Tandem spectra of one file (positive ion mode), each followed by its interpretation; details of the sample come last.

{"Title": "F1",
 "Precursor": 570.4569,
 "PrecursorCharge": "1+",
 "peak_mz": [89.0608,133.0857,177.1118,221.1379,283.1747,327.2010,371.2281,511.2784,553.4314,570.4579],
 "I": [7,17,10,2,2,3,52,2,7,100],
 "assignment": ["C4H9O2+","C6H13O3+","C8H17O4+","C10H21O5+","C12H27O7+","C14H31O8+","C16H35O9+","","C29H61O9+ (NH3 lost)","precursor"]}
Call: Ion C29H64NO9+, likely [M+NH4]+ of C29H60O9; structure open. Confidence 0.96. Eluted at 1.9 min.
Ranked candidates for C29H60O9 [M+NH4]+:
- CCCCCCCCCCCC(C)OCCOCCOCCOCCOCCOCCOCCOCCO (23%)
- CCCCCCCCCCCCCOCCOCCOCCOCCOCCOCCOCCOCCO (6%)
- CCCCCCC(CCCCCC)OCCOCCOCCOCCOCCOCCOCCOCCO (in silico) (3%)
- something else (68%)

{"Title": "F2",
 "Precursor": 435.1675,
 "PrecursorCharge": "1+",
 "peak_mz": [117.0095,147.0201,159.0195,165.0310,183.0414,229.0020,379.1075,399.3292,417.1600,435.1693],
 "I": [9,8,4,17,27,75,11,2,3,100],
 "assignment": ["","C5H8O3P+","C6H8O3P+","C5H10O4P+","","C5H11O6P2+","C15H25O7P2+ (C4H8 lost)","","","precursor"]}
Call: Ion C19H33O7P2+, likely [M+H]+ of C19H32O7P2; structure open. Class: Benzene and substituted derivatives. Confidence 0.94. Eluted at 1.9 min.
Ranked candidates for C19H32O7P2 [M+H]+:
- CC(C)(C)c1ccc(OP2OCC(CO)(COP(O)O)CO2)c(C(C)(C)C)c1 (in silico) (20%)
- something else (80%)

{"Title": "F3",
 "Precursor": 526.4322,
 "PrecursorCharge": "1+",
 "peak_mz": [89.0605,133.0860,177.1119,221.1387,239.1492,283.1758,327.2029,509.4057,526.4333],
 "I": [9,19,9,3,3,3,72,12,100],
 "assignment": ["","","","","","C12H27O7+","C14H31O8+","C27H57O8+ (NH3 lost)","precursor"]}
Call: Ion C27H60NO8+, likely [M+NH4]+ of C27H56O8; structure open. Class: Organooxygen compounds. Confidence 0.92. Eluted at 1.9 min.

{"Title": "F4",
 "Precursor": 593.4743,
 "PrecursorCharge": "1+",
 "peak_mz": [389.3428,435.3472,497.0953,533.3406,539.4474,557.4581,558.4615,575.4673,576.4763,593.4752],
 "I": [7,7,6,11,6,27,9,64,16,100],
 "assignment": ["C26H45O2+","C27H47O4+","","","C36H59O3+ (3 H2O lost)","C36H61O4+ (2 H2O lost)","","C36H63O5+ (H2O lost)","C36H64O5+•","precursor"]}
Call: Composition C36H65O6+; not identified further. Confidence 0.96. Eluted at 2.0 min.

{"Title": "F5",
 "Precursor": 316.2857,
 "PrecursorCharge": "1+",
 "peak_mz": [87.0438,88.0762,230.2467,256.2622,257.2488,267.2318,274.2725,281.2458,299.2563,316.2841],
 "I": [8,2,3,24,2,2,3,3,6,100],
 "assignment": ["C4H7O2+","C4H10NO+","C14H32NO+ (C4H6O2 lost)","C16H34NO+ (C2H4O2 lost)","C16H33O2+ (C2H5NO lost)","C17H31O2+ (CH7NO lost)","C16H36NO2+ (C2H2O lost)","C18H33O2+ (H2O + NH3 lost)","C18H35O3+ (NH3 lost)","precursor"]}
Call: Composition C18H38NO3+; not identified further. Confidence 1.00. Eluted at 2.0 min.

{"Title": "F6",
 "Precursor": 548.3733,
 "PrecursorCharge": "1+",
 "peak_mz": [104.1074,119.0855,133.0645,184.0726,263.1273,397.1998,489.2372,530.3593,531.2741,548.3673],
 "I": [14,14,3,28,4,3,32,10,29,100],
 "assignment": ["C5H14NO+","C9H11+","C9H9O+","C5H15NO4P+","C15H19O4+","","","C28H53NO6P+ (H2O lost)","","precursor"]}
Call: lysophosphatidylcholine; LPC 20:2; C28H54NO7P; [M+H]+. Eluted at 2.0 min.

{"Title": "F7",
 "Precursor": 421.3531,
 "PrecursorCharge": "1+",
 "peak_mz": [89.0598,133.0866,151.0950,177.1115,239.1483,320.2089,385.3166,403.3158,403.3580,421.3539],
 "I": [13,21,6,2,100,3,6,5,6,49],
 "assignment": ["","","","","C10H23O6+","","","","","precursor"]}
Call: Ion C23H49O6+, likely [M+H]+ of C23H48O6; structure open. Class: Organooxygen compounds. Confidence 0.92. Eluted at 2.1 min.
Ranked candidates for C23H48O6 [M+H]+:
- 2-[2-[2-[2-(2-tridecoxyethoxy)ethoxy]ethoxy]ethoxy]ethanol, CCCCCCCCCCCCCOCCOCCOCCOCCOCCO (8%)
- CCCCCCCCCCCC(C)OCCOCCOCCOCCOCCO (in silico) (4%)
- something else (88%)

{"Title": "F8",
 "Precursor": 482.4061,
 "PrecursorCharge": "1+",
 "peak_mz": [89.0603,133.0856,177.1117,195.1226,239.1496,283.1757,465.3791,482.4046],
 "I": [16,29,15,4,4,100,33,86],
 "assignment": ["","","","","C10H23O6+","C12H27O7+","C25H53O7+ (NH3 lost)","precursor"]}
Call: Ion C25H56NO7+, likely [M+NH4]+ of C25H52O7; structure open. Class: Organooxygen compounds. Confidence 0.94. Eluted at 2.1 min.
Ranked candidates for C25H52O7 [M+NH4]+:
- CCCCCCCCCCCCCOCCOCCOCCOCCOCCOCCO (22%)
- CCCCCCCCCCCC(C)OCCOCCOCCOCCOCCOCCO (in silico) (10%)
- something else (68%)

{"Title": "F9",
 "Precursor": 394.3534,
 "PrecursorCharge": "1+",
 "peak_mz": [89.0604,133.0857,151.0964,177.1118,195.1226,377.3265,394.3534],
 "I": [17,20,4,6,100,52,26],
 "assignment": ["","","","","C8H19O5+","C21H45O5+ (NH3 lost)","precursor"]}
Call: Ion C21H48NO5+, likely [M+NH4]+ of C21H44O5; structure open. Class: Organooxygen compounds. Confidence 0.95. Eluted at 2.2 min.
Ranked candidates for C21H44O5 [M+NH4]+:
- 2-[2-[2-(2-tridecoxyethoxy)ethoxy]ethoxy]ethanol, CCCCCCCCCCCCCOCCOCCOCCOCCO (26%)
- 2-[2-[2-[2-(11-methyldodecoxy)ethoxy]ethoxy]ethoxy]ethanol, CC(C)CCCCCCCCCCOCCOCCOCCOCCO (3%)
- something else (71%)

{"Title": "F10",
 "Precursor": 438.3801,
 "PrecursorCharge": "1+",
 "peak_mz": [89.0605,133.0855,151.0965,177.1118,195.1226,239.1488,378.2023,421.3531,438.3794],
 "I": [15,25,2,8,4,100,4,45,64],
 "assignment": ["","","","","","C10H23O6+","","C23H49O6+ (NH3 lost)","precursor"]}
Call: Ion C23H52NO6+, likely [M+NH4]+ of C23H48O6; structure open. Confidence 0.98. Eluted at 2.2 min.
Ranked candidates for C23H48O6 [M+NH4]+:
- 2-[2-[2-[2-(2-tridecoxyethoxy)ethoxy]ethoxy]ethoxy]ethanol, CCCCCCCCCCCCCOCCOCCOCCOCCOCCO (20%)
- CCCCCCCCCCCC(C)OCCOCCOCCOCCOCCO (in silico) (8%)
- CC(C)CC(C)CCCC(C)CCOCCOCCOCCOCCOCCO (3%)
- something else (69%)

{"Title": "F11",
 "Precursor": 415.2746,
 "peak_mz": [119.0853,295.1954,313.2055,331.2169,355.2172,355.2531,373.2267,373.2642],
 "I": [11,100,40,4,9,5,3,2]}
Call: Not annotated. Eluted at 2.3 min.

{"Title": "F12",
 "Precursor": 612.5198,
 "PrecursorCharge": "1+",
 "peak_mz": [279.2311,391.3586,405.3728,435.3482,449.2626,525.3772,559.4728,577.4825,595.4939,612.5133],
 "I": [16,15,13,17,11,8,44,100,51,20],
 "assignment": ["C18H31O2+","C26H47O2+","C27H49O2+","","","","C36H63O4+ (2 H2O + NH3 lost)","C36H65O5+ (H2O + NH3 lost)","C36H67O6+ (NH3 lost)","precursor"]}
Call: Ion C36H70NO6+, likely [M+NH4]+ of C36H66O6; structure open. Confidence 0.86. Eluted at 2.4 min.

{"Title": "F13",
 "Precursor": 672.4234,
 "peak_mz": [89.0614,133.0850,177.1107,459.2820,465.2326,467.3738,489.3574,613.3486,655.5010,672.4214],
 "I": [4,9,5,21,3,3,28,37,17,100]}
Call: Not annotated. Eluted at 2.4 min.

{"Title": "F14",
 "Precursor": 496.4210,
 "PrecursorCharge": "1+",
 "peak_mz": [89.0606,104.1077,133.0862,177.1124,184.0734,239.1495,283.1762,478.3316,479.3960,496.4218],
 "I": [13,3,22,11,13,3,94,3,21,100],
 "assignment": ["","","","","","","C12H27O7+","","C26H55O7+ (NH3 lost)","precursor"]}
Call: Ion C26H58NO7+, likely [M+NH4]+ of C26H54O7; structure open. Class: Organooxygen compounds. Confidence 0.99. Eluted at 2.4 min.
Ranked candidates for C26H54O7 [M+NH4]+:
- 3,6,9,12,15,18-Hexaoxadotriacontan-1-ol, CCCCCCCCCCCCCCOCCOCCOCCOCCOCCOCCO (30%)
- CCCCCCCCCCCCC(C)OCCOCCOCCOCCOCCOCCO (in silico) (7%)
- something else (63%)

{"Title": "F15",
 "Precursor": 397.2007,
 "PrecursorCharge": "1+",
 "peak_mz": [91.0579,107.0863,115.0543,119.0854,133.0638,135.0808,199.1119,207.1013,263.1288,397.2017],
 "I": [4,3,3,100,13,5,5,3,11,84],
 "assignment": ["","","","C9H11+","C9H9O+","C9H11O+","C14H15O+","","C15H19O4+","precursor"]}
Call: Composition C24H29O5+; not identified further. Confidence 0.96. Eluted at 2.8 min.
Ranked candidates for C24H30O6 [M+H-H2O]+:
- Dimethyldibenzylidene sorbitol, Cc1ccc(C2OC3COC(c4ccc(C)c(C)c4)OC3C(C(O)CO)O2)cc1C (21%)
- Cc1ccc(C)c(C2OC3COC(c4cc(C)ccc4C)OC3C(C(O)CO)O2)c1 (7%)
- something else (72%)

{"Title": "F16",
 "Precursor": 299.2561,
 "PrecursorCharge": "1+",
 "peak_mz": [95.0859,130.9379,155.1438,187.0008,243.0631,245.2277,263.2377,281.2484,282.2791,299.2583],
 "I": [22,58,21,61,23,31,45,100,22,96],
 "assignment": ["C7H11+","","C10H19O+","","","C18H29+ (3 H2O lost)","C18H31O+ (2 H2O lost)","C18H33O2+ (H2O lost)","","precursor"]}
Call: Ion C18H35O3+, likely [M+H]+ of C18H34O3; structure open. Class: Fatty Acyls. Confidence 0.95. Eluted at 2.9 min.
Ranked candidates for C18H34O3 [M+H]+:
- 10-Oxooctadecanoic acid, CCCCCCCCC(=O)CCCCCCCCC(=O)O (16%)
- FA 18:1+1O, CCCCCCCCC1OC1CCCCCCCC(=O)O (7%)
- 9-Oxooctadecanoic acid, CCCCCCCCCC(=O)CCCCCCCC(=O)O (4%)
- 8-oxo-octadecanoic acid, CCCCCCCCCCC(=O)CCCCCCC(=O)O (4%)
- something else (69%)

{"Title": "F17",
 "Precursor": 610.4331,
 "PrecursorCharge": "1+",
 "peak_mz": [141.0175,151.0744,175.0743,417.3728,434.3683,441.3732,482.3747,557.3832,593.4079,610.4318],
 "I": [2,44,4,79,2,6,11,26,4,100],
 "assignment": ["","C9H11O2+","C11H11O2+","C28H49O2+","","C30H49O2+","C32H50O3+•","C34H53O6+ (2 H2O + NH3 lost)","C34H57O8+ (NH3 lost)","precursor"]}
Call: Ion C34H60NO8+, likely [M+NH4]+ of C34H56O8; structure open. Class: Prenol lipids. Confidence 1.00. Eluted at 3.0 min.
Ranked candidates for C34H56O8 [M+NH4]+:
- Cc1c(OC2OC(C(=O)O)C(O)C(O)C2O)cc2c(c1C)OC(C)(CCCC(C)CCCC(C)CCCC(C)C)CC2 (in silico) (19%)
- something else (81%)

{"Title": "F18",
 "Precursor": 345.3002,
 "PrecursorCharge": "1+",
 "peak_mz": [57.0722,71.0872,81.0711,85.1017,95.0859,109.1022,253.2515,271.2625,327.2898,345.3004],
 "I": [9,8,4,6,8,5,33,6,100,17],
 "assignment": ["","","","C6H13+","C7H11+","C8H13+","C17H33O+ (C3H8O3 lost)","C17H35O2+ (C3H6O2 lost)","C20H39O3+ (H2O lost)","precursor"]}
Call: Composition C20H41O4+; not identified further. Confidence 1.00. Eluted at 3.1 min.

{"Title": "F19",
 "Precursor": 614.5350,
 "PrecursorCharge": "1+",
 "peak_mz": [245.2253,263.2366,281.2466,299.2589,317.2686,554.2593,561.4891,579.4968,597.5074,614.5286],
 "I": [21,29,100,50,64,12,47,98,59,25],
 "assignment": ["C18H29+","C18H31O+","C18H33O2+","C18H35O3+","C18H37O4+","","C36H65O4+ (2 H2O + NH3 lost)","C36H67O5+ (H2O + NH3 lost)","C36H69O6+ (NH3 lost)","precursor"]}
Call: Composition C36H72NO6+; not identified further. Confidence 0.95. Eluted at 3.2 min.

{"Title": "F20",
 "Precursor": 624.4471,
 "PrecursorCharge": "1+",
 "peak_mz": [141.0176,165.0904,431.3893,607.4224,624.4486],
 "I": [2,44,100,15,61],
 "assignment": ["","C10H13O2+","C29H51O2+","C35H59O8+ (NH3 lost)","precursor"]}
Call: Ion C35H62NO8+, likely [M+NH4]+ of C35H58O8; structure open. Confidence 1.00. Eluted at 3.2 min.
Ranked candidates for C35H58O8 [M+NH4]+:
- Cc1c(C)c2c(c(C)c1OC1OC(C(=O)O)C(O)C(O)C1O)CCC(C)(CCCC(C)CCCC(C)CCCC(C)C)O2 (in silico) (23%)
- something else (77%)

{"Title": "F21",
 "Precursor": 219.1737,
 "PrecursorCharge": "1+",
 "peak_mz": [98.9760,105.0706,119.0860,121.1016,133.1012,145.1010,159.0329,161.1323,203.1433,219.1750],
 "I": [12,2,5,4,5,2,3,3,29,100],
 "assignment": ["","C8H9+","C9H11+","C9H13+ (C6H10O lost)","C10H13+ (C5H10O lost)","C11H13+ (C4H10O lost)","","C12H17+ (C3H6O lost)","C14H19O+ (CH4 lost)","precursor"]}
Call: Composition C15H23O+; not identified further. Confidence 1.00. Eluted at 3.3 min.
Ranked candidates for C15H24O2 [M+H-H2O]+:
- 3,5-Di-tert-butyl-4-hydroxybenzyl alcohol, CC(C)(C)c1cc(CO)cc(C(C)(C)C)c1O (30%)
- something else (70%)

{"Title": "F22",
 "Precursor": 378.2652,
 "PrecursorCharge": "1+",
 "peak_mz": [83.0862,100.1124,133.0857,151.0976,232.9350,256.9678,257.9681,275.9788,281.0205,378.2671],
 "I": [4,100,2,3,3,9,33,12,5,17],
 "assignment": ["C6H11+","C6H14N+","","","","","","","","precursor"]}
Call: Ion C22H36NO4+, likely [M+H]+ of C22H35NO4; structure open. Confidence 0.91. Eluted at 3.4 min.

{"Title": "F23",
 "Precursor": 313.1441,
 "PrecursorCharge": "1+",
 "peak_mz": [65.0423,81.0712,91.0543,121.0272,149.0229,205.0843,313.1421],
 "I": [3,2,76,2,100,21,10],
 "assignment": ["","","C7H7+","","C8H5O3+","C12H13O3+","precursor"]}
Call: Composition C19H21O4+; not identified further. May be an in-source fragment. Confidence 1.00. Eluted at 3.5 min.

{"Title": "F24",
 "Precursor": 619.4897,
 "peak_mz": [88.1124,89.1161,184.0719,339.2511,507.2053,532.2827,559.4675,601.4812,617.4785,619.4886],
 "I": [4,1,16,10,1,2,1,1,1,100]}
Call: No confident match or formula. Eluted at 3.6 min.

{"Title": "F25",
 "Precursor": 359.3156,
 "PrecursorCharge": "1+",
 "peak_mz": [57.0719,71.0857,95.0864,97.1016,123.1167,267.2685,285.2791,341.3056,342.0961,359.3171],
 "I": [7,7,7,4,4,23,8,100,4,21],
 "assignment": ["","C5H11+","C7H11+","C7H13+","C9H15+","C18H35O+ (C3H8O3 lost)","C18H37O2+ (C3H6O2 lost)","C21H41O3+ (H2O lost)","","precursor"]}
Call: [M+H]+ of C21H42O4. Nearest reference: MG 18:0; the fit is partial. The spectrum gives chain length, not branching or attachment site. Eluted at 3.7 min.

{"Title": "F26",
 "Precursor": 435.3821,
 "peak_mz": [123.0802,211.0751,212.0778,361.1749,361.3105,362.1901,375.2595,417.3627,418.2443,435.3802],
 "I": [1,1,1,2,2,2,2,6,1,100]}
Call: Unknown. Eluted at 3.7 min.

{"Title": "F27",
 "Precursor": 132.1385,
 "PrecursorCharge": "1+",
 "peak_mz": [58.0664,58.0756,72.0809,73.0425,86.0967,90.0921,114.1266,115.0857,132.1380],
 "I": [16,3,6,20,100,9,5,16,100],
 "assignment": ["","","C4H10N+ (C3H8O lost)","","C5H12N+ (C2H6O lost)","C4H12NO+ (C3H6 lost)","C7H16N+ (H2O lost)","","precursor"]}
Call: Ion C7H18NO+, likely [M+H]+ of C7H17NO; structure open. Confidence 0.91. Eluted at 3.7 min.

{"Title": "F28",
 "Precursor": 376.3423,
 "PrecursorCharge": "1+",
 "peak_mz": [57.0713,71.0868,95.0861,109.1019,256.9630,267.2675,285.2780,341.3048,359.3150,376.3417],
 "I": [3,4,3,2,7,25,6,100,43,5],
 "assignment": ["","","","","","C18H35O+","C18H37O2+ (C3H9NO2 lost)","C21H41O3+ (H2O + NH3 lost)","C21H43O4+ (NH3 lost)","precursor"]}
Call: Ion C21H46NO4+, likely [M+NH4]+ of C21H42O4; structure open. Confidence 1.00. Eluted at 3.7 min.

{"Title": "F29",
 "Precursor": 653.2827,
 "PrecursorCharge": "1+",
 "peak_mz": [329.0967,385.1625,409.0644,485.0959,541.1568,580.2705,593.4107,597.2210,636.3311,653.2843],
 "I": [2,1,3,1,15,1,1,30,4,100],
 "assignment": ["","","","C24H16F3N2O6+","C28H24F3N2O6+","","","C32H32F3N2O6+ (C4H8 lost)","","precursor"]}
Call: Level 4: C36H40F3N2O6+. Eluted at 3.7 min.

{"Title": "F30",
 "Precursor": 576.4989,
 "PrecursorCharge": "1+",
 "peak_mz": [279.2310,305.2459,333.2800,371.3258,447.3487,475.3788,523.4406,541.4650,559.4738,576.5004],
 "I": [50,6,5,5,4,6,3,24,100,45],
 "assignment": ["C18H31O2+","C20H33O2+","C22H37O2+","","","C30H51O4+","","C36H61O3+ (H2O + NH3 lost)","C36H63O4+ (NH3 lost)","precursor"]}
Call: Ion C36H66NO4+, likely [M+NH4]+ of C36H62O4; structure open. Confidence 0.95. Eluted at 3.8 min.

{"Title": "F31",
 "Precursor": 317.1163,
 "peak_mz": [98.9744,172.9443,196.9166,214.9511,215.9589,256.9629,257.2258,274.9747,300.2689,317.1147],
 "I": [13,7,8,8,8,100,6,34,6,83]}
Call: Not annotated. Eluted at 3.8 min.

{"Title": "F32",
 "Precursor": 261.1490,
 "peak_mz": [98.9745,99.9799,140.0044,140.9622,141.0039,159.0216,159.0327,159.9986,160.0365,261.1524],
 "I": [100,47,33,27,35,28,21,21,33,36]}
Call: No confident match or formula. Eluted at 3.9 min.

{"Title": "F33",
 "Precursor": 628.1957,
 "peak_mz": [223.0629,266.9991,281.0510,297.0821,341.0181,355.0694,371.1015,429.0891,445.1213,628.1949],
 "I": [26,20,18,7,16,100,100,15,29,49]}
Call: No confident match or formula. Eluted at 3.9 min.

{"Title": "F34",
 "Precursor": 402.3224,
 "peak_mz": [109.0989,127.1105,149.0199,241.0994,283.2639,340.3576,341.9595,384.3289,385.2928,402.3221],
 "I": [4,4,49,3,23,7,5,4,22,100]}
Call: No annotation. Eluted at 4.0 min.

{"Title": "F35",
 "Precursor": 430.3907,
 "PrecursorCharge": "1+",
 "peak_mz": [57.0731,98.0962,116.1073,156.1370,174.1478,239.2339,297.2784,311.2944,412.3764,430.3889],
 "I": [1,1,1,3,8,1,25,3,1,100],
 "assignment": ["","","","C9H18NO+","C9H20NO2+","","C19H37O2+","C20H39O2+","C25H50NO3+ (H2O lost)","precursor"]}
Call: Ion C25H52NO4+, likely [M+H]+ of C25H51NO4; structure open. Confidence 0.96. Eluted at 4.0 min.
Ranked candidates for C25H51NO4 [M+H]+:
- CCCCCCCCCCCCCCCC(=O)OC(C)CN(CC(C)O)CC(C)O (in silico) (17%)
- something else (83%)

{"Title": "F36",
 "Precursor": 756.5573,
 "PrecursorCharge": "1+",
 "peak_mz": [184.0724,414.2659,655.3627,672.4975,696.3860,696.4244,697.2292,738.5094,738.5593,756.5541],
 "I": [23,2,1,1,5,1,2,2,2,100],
 "assignment": ["C5H15NO4P+","C25H36NO4+","","","","","","","","precursor"]}
Call: Lipid: PC 34:3 (C42H78NO8P, [M+H]+). Eluted at 4.2 min.

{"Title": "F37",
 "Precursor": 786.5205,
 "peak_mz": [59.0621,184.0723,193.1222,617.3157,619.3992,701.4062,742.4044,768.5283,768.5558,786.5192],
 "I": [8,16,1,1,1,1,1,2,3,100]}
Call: No confident match or formula. Eluted at 4.3 min.

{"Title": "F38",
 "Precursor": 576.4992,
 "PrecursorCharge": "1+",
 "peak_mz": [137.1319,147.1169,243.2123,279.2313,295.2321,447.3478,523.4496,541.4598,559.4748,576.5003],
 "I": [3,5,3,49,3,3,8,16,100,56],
 "assignment": ["","C11H15+","","C18H31O2+","","","C36H59O2+ (2 H2O + NH3 lost)","C36H61O3+ (H2O + NH3 lost)","C36H63O4+ (NH3 lost)","precursor"]}
Call: Ion C36H66NO4+, likely [M+NH4]+ of C36H62O4; structure open. Confidence 0.96. Eluted at 4.4 min.

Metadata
Preparation in this study: Serum lipid extraction.
Run details: method: LC-QTOF positive mode; run type: pooled QC
Study: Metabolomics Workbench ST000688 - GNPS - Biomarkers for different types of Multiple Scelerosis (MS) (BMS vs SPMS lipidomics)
Keywords: Metabolomics Workbench, ST000688, MS analysis
